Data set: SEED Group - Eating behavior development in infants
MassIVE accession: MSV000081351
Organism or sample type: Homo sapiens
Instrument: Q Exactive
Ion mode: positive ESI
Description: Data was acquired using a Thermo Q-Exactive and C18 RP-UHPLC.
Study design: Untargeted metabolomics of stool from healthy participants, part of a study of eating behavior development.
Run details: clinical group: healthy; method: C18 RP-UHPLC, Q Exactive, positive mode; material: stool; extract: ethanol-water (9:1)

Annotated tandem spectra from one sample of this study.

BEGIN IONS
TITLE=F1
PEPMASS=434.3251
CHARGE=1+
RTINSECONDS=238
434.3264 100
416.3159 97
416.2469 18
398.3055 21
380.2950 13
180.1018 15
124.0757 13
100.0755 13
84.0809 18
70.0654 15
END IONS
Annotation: Composition C26H44NO4+; not identified further. Estimated probability 1.00.
Fragment ions: 70.0654 = C4H8N+; 84.0809 = C5H10N+; 100.0755 = C5H10NO+; 124.0757 = C7H10NO+; 180.1018 = C10H14NO2+; 380.2950 = C26H38NO+; 398.3055 = C26H40NO2+; 416.3159 = C26H42NO3+; 434.3264 = C26H44NO4+ (precursor)

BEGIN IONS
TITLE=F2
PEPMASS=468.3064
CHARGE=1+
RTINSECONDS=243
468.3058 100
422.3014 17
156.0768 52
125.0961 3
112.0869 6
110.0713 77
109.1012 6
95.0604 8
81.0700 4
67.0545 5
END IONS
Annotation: Likely formula C24H41N3O6 ([M+H]+, ion C24H42N3O6+). Estimated probability 0.94.
Fragment ions: 67.0545 = C5H7+; 81.0700 = C6H9+; 95.0604 = C5H7N2+; 109.1012 = C8H13+; 110.0713 = C5H8N3+; 112.0869 = C5H10N3+; 125.0961 = C8H13O+; 156.0768 = C6H10N3O2+; 422.3014 = C23H40N3O4+; 468.3058 = C24H42N3O6+ (precursor)

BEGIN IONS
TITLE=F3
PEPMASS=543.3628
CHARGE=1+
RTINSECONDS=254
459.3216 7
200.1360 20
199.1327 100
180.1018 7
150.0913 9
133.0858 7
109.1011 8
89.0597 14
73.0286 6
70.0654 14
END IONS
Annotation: Ion formula probably C28H51N2O8+. Estimated probability 0.60.
Fragment ions: 70.0654 = C4H8N+; 73.0286 = C3H5O2+; 109.1011 = C8H13+; 150.0913 = C9H12NO+; 180.1018 = C10H14NO2+; 199.1327 = C11H19O3+; 459.3216 = C27H43N2O4+

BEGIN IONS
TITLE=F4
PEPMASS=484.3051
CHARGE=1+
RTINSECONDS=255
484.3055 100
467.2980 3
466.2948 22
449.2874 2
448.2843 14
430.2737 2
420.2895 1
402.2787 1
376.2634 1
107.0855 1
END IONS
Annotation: Composition C29H42NO5+; not identified further. Estimated probability 0.97.
Fragment ions: 376.2634 = C26H34NO+; 402.2787 = C28H36NO+; 420.2895 = C28H38NO2+; 430.2737 = C29H36NO2+; 448.2843 = C29H38NO3+; 466.2948 = C29H40NO4+; 484.3055 = C29H42NO5+ (precursor)

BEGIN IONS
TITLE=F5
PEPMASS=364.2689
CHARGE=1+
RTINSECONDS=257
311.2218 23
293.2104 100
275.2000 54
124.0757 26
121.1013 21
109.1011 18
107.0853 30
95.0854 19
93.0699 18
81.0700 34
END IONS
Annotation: Composition C18H38NO6+; not identified further. Likely class: Fatty Acyls. Estimated probability 1.00.
Fragment ions: 81.0700 = C6H9+; 93.0699 = C7H9+; 95.0854 = C7H11+; 107.0853 = C8H11+; 109.1011 = C8H13+; 121.1013 = C9H13+; 275.2000 = C18H27O2+; 293.2104 = C18H29O3+; 311.2218 = C18H31O4+
